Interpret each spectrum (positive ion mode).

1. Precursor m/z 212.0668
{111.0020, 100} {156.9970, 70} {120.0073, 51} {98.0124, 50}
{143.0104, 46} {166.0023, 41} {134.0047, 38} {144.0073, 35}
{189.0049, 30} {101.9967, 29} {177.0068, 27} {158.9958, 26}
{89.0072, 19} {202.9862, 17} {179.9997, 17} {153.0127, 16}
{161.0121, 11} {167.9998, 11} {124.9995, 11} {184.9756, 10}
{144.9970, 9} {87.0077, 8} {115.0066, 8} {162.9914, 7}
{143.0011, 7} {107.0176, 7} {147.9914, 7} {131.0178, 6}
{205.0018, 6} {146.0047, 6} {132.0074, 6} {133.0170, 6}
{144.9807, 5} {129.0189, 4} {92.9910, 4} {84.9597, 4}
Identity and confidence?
No confident match or formula. Eluted at 5.3 min.

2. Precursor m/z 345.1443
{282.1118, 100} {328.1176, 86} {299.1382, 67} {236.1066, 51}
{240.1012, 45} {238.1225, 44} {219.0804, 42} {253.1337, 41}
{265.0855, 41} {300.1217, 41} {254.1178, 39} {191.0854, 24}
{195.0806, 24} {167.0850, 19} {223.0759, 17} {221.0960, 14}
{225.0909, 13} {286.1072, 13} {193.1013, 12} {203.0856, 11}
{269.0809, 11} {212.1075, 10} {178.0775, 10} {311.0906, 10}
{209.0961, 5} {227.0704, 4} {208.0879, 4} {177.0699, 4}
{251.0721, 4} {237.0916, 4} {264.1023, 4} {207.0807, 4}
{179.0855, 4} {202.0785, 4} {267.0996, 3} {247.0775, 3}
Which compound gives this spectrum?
Likely formula C18H20N2O5 ([M+H]+, ion C18H21N2O5+). Class: Carboxylic acids and derivatives. Estimated probability 0.99. Eluted at 6.5 min.
Chance of each structure for C18H20N2O5 [M+H]+: NC(Cc1cccc(-c2cc(CC(N)C(=O)O)ccc2O)c1)C(=O)O (in silico) (9%) | NC(Cc1ccccc1-c1cc(O)ccc1CC(N)C(=O)O)C(=O)O (4%) | NC(Cc1ccc(-c2cc(CC(N)C(=O)O)ccc2O)cc1)C(=O)O (in silico) (3%) | something else (84%)
Fragment ions: 167.0850: C13H11+ loss of C5H10N2O5 | 177.0699: C14H9+ loss of C4H12N2O5 | 191.0854: C15H11+ loss of C3H10N2O5 | 193.1013: C15H13+ loss of C3H8N2O5 | 195.0806: C14H11O+ loss of C4H10N2O4 | 203.0856: C16H11+ loss of C2H10N2O5 | 209.0961: C15H13O+ loss of C3H8N2O4 | 212.1075: C14H14NO+ loss of C4H7NO4 | 219.0804: C16H11O+ loss of C2H10N2O4 | 221.0960: C16H13O+ loss of C2H8N2O4 | 223.0759: C15H11O2+ loss of C3H10N2O3 | 225.0909: C15H13O2+ loss of C3H8N2O3 | 227.0704: C14H11O3+ loss of C4H10N2O2 | 236.1066: C16H14NO+ loss of C2H7NO4 | 237.0916: C16H13O2+ loss of C2H8N2O3 | 238.1225: C16H16NO+ loss of C2H5NO4 | 240.1012: C15H14NO2+ loss of C3H7NO3 | 253.1337: C16H17N2O+ loss of C2H4O4 | 254.1178: C16H16NO2+ loss of C2H5NO3 | 265.0855: C17H13O3+ loss of CH8N2O2 | 269.0809: C16H13O4+ loss of C2H8N2O | 282.1118: C17H16NO3+ loss of CH5NO2 | 286.1072: C16H16NO4+ loss of C2H5NO | 299.1382: C17H19N2O3+ loss of CH2O2 | 328.1176: C18H18NO5+ loss of NH3

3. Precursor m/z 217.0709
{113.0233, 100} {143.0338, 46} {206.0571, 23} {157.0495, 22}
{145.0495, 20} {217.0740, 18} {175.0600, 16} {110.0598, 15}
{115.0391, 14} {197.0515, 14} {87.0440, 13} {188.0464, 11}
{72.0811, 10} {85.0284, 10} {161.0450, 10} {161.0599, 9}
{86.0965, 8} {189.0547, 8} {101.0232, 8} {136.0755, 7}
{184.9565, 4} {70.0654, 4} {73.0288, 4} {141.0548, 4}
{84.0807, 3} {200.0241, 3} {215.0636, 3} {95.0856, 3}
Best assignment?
Ion formula C9H13O6+; adduct and structure open. Estimated probability 0.95. Eluted at 7.3 min.
Fragment ions: 85.0284: C4H5O2+ loss of C5H8O4 | 87.0440: C4H7O2+ loss of C5H6O4 | 101.0232: C4H5O3+ loss of C5H8O3 | 113.0233: C5H5O3+ loss of C4H8O3 | 115.0391: C5H7O3+ loss of C4H6O3 | 143.0338: C6H7O4+ loss of C3H6O2 | 145.0495: C6H9O4+ loss of C3H4O2 | 157.0495: C7H9O4+ loss of C2H4O2 | 161.0450: C6H9O5+ loss of C3H4O | 175.0600: C7H11O5+ loss of C2H2O

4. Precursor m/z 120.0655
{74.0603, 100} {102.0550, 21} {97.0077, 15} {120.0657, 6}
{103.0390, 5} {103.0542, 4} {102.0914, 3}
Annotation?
Likely formula C4H9NO3 ([M+H]+, ion C4H10NO3+). Estimated probability 0.97. Eluted at 2.4 min.
Chance of each structure for C4H9NO3 [M+H]+: threonine, CC(O)C(N)C(=O)O (41%) | something else (59%)
Fragment ions: 74.0603: C3H8NO+ loss of CH2O2 | 102.0550: C4H8NO2+ loss of H2O | 103.0390: C4H7O3+ loss of NH3 | 120.0657: C4H10NO3+ precursor

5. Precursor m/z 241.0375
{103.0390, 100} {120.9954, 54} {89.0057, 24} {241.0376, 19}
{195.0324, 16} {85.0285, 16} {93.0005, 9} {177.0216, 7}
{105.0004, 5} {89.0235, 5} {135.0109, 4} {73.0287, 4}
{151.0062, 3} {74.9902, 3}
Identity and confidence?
Likely formula C7H12O7S ([M+H]+, ion C7H13O7S+). Class: Fatty Acyls. Estimated probability 0.85. Eluted at 5.5 min.
Chance of each structure for C7H12O7S [M+H]+: O=C(O)C(O)CCS(=O)CC(O)C(=O)O (in silico) (10%) | something else (90%)
Fragment ions: 85.0285: C4H5O2+ loss of C3H8O5S | 89.0057: C3H5OS+ loss of C4H8O6 | 89.0235: C3H5O3+ loss of C4H8O4S | 93.0005: C2H5O2S+ loss of C5H8O5 | 103.0390: C4H7O3+ loss of C3H6O4S | 105.0004: C3H5O2S+ loss of C4H8O5 | 120.9954: C3H5O3S+ loss of C4H8O4 | 135.0109: C4H7O3S+ loss of C3H6O4 | 177.0216: C6H9O4S+ loss of CH2O2 + H2O | 195.0324: C6H11O5S+ loss of CH2O2 | 241.0376: C7H13O7S+ precursor

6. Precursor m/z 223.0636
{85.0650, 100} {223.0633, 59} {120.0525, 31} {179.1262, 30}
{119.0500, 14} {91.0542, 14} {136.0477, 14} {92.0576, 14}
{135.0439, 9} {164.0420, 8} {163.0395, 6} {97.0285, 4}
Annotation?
Ion formula C8H15O5S+; adduct and structure open. This ion alone may not settle the call. Estimated probability 0.92. Eluted at 3.5 min.
Fragment ions: 85.0650: C5H9O+ loss of C3H6O4S | 91.0542: C7H7+ loss of CH8O5S | 97.0285: C5H5O2+ loss of C3H10O3S | 119.0500: C8H7O+ loss of H8O4S | 135.0439: C8H7O2+ loss of H8O3S | 223.0633: C8H15O5S+ precursor

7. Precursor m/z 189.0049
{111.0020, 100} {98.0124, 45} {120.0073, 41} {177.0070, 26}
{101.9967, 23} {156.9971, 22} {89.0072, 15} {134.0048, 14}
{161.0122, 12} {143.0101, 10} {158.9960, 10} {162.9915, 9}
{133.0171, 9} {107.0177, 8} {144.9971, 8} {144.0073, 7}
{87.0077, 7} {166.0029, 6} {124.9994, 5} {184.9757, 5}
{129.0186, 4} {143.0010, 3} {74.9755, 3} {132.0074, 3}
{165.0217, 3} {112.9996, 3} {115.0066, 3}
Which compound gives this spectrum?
No confident match or formula. Eluted at 5.4 min.

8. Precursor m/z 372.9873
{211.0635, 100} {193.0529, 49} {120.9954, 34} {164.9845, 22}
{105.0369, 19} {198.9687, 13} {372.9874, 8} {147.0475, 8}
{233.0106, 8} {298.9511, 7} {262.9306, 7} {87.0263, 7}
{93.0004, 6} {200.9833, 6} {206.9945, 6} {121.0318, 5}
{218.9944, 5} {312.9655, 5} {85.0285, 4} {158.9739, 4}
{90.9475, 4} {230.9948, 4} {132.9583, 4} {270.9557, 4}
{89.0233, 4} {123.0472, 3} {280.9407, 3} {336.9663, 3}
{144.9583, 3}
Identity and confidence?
Unassigned. Eluted at 4.9 min.

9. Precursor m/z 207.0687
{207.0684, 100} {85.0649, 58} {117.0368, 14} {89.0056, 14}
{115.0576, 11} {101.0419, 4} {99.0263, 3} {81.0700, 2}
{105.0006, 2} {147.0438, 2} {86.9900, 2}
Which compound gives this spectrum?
Ion formula probably C8H15O4S+. Estimated probability 0.66. Eluted at 7.3 min.
Fragment ions: 85.0649: C5H9O+ loss of C3H6O3S | 89.0056: C3H5OS+ loss of C5H10O3 | 99.0263: C5H7S+ loss of C3H8O4 | 101.0419: C5H9S+ loss of C3H6O4 | 115.0576: C6H11S+ loss of C2H4O4 | 117.0368: C5H9OS+ loss of C3H6O3 | 207.0684: C8H15O4S+ precursor

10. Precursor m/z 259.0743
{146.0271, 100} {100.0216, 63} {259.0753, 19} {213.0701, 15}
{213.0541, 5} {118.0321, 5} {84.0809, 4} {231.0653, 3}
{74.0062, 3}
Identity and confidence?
Ion formula C10H15N2O4S+; adduct and structure open. Estimated probability 0.99. Eluted at 2.5 min.
Fragment ions: 84.0809: C5H10N+ loss of C5H5NO4S | 100.0216: C4H6NS+ loss of C6H9NO4 | 118.0321: C4H8NOS+ loss of C6H7NO3 | 146.0271: C5H8NO2S+ loss of C5H7NO2 | 213.0701: C9H13N2O2S+ loss of CH2O2 | 259.0753: C10H15N2O4S+ precursor

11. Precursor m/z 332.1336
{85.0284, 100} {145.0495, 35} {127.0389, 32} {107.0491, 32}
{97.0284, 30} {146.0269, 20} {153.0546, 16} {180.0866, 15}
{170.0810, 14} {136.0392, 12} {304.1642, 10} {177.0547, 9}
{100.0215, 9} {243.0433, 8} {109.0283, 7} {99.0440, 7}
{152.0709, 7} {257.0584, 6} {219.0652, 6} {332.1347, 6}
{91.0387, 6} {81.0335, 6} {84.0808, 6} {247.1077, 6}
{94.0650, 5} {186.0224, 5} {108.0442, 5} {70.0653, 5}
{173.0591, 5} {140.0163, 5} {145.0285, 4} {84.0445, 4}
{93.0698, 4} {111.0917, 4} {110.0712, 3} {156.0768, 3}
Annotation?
Likely formula C14H18O8 ([M+NH4]+, ion C14H22NO8+). Class: Organooxygen compounds. Estimated probability 0.95. Eluted at 7.6 min.
Chance of each structure for C14H18O8 [M+NH4]+: O=C(O)Cc1ccc(OC2OC(CO)C(O)C(O)C2O)cc1 (24%) | O=C(Cc1ccc(O)cc1)OC1OC(CO)C(O)C(O)C1O (in silico) (5%) | 2-Hydroxyphenylacetic acid O-b-glucoside, O=C(O)Cc1ccccc1OC1OC(CO)C(O)C(O)C1O (4%) | Mandelic acid O-Glucopyranoside, O=C(O)C(OC1OC(CO)C(O)C(O)C1O)c1ccccc1 (4%) | something else (63%)
Fragment ions: 81.0335: C5H5O+ | 85.0284: C4H5O2+ | 91.0387: C3H7O3+ | 97.0284: C5H5O2+ | 99.0440: C5H7O2+ | 107.0491: C7H7O+ | 109.0283: C6H5O2+ | 127.0389: C6H7O3+ | 145.0285: C9H5O2+ loss of C5H17NO6 | 145.0495: C6H9O4+ loss of C8H13NO4 | 152.0709: C8H10NO2+ loss of C6H12O6 | 153.0546: C8H9O3+ loss of C6H13NO5 | 170.0810: C8H12NO3+ loss of C6H10O5 | 173.0591: C11H9O2+ loss of C3H13NO6 | 177.0547: C10H9O3+ loss of C4H13NO5 | 180.0866: C6H14NO5+ loss of C8H8O3 | 219.0652: C12H11O4+ loss of C2H11NO4 | 332.1347: C14H22NO8+ precursor

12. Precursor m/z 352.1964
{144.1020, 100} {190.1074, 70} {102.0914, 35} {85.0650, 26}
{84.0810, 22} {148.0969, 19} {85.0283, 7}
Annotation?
Ion formula probably C15H30NO8+. Estimated probability 0.87. Eluted at 6.1 min.
Fragment ions: 84.0810: C5H10N+ | 85.0283: C4H5O2+ | 85.0650: C5H9O+ | 102.0914: C5H12NO+ | 144.1020: C7H14NO2+ | 148.0969: C6H14NO3+ | 190.1074: C8H16NO4+ loss of C7H14O4

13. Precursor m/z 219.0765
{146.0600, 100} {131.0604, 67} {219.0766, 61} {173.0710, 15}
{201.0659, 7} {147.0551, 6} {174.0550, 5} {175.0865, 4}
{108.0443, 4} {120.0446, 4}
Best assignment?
Ion formula C11H11N2O3+; adduct and structure open. Estimated probability 0.99. Eluted at 3.7 min.
Fragment ions: 108.0443: C6H6NO+ loss of C5H5NO2 | 131.0604: C8H7N2+ loss of C3H4O3 | 146.0600: C9H8NO+ loss of C2H3NO2 | 147.0551: C8H7N2O+ loss of C3H4O2 | 173.0710: C10H9N2O+ loss of CH2O2 | 174.0550: C10H8NO2+ loss of CH3NO | 175.0865: C10H11N2O+ loss of CO2 | 201.0659: C11H9N2O2+ loss of H2O | 219.0766: C11H11N2O3+ precursor

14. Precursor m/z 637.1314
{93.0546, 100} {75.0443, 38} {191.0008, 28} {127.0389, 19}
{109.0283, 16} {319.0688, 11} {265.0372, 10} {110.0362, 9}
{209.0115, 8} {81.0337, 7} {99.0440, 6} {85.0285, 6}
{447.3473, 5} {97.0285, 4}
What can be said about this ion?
Ion formula C18H37O20S2+; adduct and structure open. Class: Glycerolipids. Estimated probability 0.98. Eluted at 4.9 min.
Chance of each structure for C9H18O10S [2M+H]+: O=S(=O)(O)CC1OC(OCC(O)CO)C(O)C(O)C1O (30%) | O=S(=O)(O)CC1OC(OC(CO)CO)C(O)C(O)C1O (13%) | something else (57%)
Fragment ions: 75.0443: C3H7O2+ | 81.0337: C5H5O+ | 85.0285: C4H5O2+ | 93.0546: C3H9O3+ | 99.0440: C5H7O2+ | 109.0283: C6H5O2+ | 127.0389: C6H7O3+ | 191.0008: C6H7O5S+ | 209.0115: C6H9O6S+ | 265.0372: C9H13O7S+ | 319.0688: C9H19O10S+

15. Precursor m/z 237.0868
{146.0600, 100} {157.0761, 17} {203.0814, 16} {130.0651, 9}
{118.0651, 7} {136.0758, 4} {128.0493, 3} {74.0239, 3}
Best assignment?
Likely formula C11H12N2O4 ([M+H]+, ion C11H13N2O4+). Estimated probability 0.95. Eluted at 3.7 min.
Chance of each structure for C11H12N2O4 [M+H]+: O=C(O)C1CC2(OO)c3ccccc3NC2N1 (22%) | NC(CC12OOC1Nc1ccccc12)C(=O)O (11%) | Formylkynurenine, NC(CC(=O)c1ccccc1NC=O)C(=O)O (8%) | O=C(O)C1CC2c3ccccc3N(O)C2(O)N1 (7%) | 2-amino-3-[(3S)-3-hydroperoxyindol-3-yl]propanoic acid, NC(CC1(OO)C=Nc2ccccc21)C(=O)O (6%) | something else (46%)
Fragment ions: 118.0651: C8H8N+ loss of C3H5NO4 | 130.0651: C9H8N+ loss of C2H5NO4 | 146.0600: C9H8NO+ loss of C2H5NO3 | 157.0761: C10H9N2+ loss of CH4O4

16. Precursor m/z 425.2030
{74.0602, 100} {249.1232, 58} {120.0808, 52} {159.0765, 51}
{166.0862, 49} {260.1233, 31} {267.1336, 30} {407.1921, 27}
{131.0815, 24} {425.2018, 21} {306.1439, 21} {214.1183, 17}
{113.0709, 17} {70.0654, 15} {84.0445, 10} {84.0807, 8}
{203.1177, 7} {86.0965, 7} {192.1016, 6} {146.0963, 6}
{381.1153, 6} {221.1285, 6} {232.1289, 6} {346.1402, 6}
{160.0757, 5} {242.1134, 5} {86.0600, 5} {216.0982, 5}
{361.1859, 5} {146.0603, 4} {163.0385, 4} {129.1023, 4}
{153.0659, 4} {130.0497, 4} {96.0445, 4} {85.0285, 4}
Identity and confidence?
Likely formula C19H28N4O7 ([M+H]+, ion C19H29N4O7+). Estimated probability 1.00. Eluted at 7.6 min.
Chance of each structure for C19H28N4O7 [M+H]+: CC(O)C(N)C(=O)NCC(=O)NC(C(=O)NC(Cc1ccccc1)C(=O)O)C(C)O (in silico) (11%) | CC(O)C(NC(=O)CN)C(=O)NC(C(=O)NC(Cc1ccccc1)C(=O)O)C(C)O (in silico) (4%) | something else (85%)
Fragment ions: 70.0654: C4H8N+ | 74.0602: C3H8NO+ | 84.0445: C4H6NO+ | 84.0807: C5H10N+ | 86.0600: C4H8NO+ | 86.0965: C5H12N+ | 113.0709: C5H9N2O+ | 120.0808: C8H10N+ | 131.0815: C5H11N2O2+ | 146.0603: C9H8NO+ | 146.0963: C10H12N+ | 159.0765: C6H11N2O3+ | 160.0757: C10H10NO+ | 166.0862: C9H12NO2+ | 192.1016: C11H14NO2+ | 203.1177: C12H15N2O+ | 214.1183: C9H16N3O3+ | 216.0982: C8H14N3O4+ | 221.1285: C12H17N2O2+ | 232.1289: C9H18N3O4+ loss of C10H11NO3 | 242.1134: C10H16N3O4+ loss of C9H13NO3 | 249.1232: C13H17N2O3+ loss of C6H12N2O4 | 260.1233: C10H18N3O5+ loss of C9H11NO2 | 267.1336: C13H19N2O4+ loss of C6H10N2O3 | 306.1439: C15H20N3O4+ loss of C4H9NO3 | 346.1402: C17H20N3O5+ loss of C2H9NO2 | 361.1859: C18H25N4O4+ loss of CH2O2 + H2O | 407.1921: C19H27N4O6+ loss of H2O | 425.2018: C19H29N4O7+ precursor

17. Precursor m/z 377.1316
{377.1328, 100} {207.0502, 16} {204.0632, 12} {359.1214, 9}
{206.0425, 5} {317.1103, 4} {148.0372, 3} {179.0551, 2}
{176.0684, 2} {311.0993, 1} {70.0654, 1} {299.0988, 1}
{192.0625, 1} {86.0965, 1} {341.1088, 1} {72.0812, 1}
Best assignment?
Ion formula probably C16H22N2NaO7+. This ion alone may not settle the call. Estimated probability 0.50. Eluted at 7.4 min.
Fragment ions: 70.0654: C4H8N+ | 148.0372: C6H7NNaO2+ | 176.0684: C8H11NNaO2+ | 179.0551: C6H11O6+ loss of C10H11N2NaO | 192.0625: C8H11NNaO3+ loss of C8H11NO4 | 204.0632: C9H11NNaO3+ loss of C7H11NO4 | 206.0425: C8H9NNaO4+ loss of C8H13NO3 | 207.0502: C7H11O7+ loss of C9H11N2Na | 317.1103: C14H18N2NaO5+ loss of C2H4O2 | 359.1214: C16H20N2NaO6+ loss of H2O | 377.1328: C16H22N2NaO7+ precursor

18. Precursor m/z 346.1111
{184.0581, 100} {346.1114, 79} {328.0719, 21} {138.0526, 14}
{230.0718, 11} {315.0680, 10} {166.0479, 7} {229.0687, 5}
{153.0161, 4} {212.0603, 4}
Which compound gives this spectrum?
Likely formula C12H21NO9 ([M+Na]+, ion C12H21NNaO9+). Estimated probability 0.93. Eluted at 2.8 min.
Fragment ions: 138.0526: C5H9NNaO2+ | 153.0161: C5H6NaO4+ loss of C7H15NO5 | 166.0479: C6H9NNaO3+ loss of C6H12O6 | 184.0581: C6H11NNaO4+ loss of C6H10O5 | 229.0687: C8H14NaO6+ loss of C4H7NO3 | 315.0680: C11H16NaO9+ loss of CH5N | 346.1114: C12H21NNaO9+ precursor

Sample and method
Organism: Solanum lycopersicum
Instrument: Q Exactive
Study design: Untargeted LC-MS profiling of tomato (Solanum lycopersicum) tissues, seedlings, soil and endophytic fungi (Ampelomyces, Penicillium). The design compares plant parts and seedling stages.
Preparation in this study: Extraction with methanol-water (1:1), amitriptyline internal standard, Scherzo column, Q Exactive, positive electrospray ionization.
Sample: method: Scherzo column, positive ESI, Q Exactive; material: Seedling; time: 2 days post planting; extract: methanol-water (1:1)
Title: Tomato Endophyte Positive Mode
MassIVE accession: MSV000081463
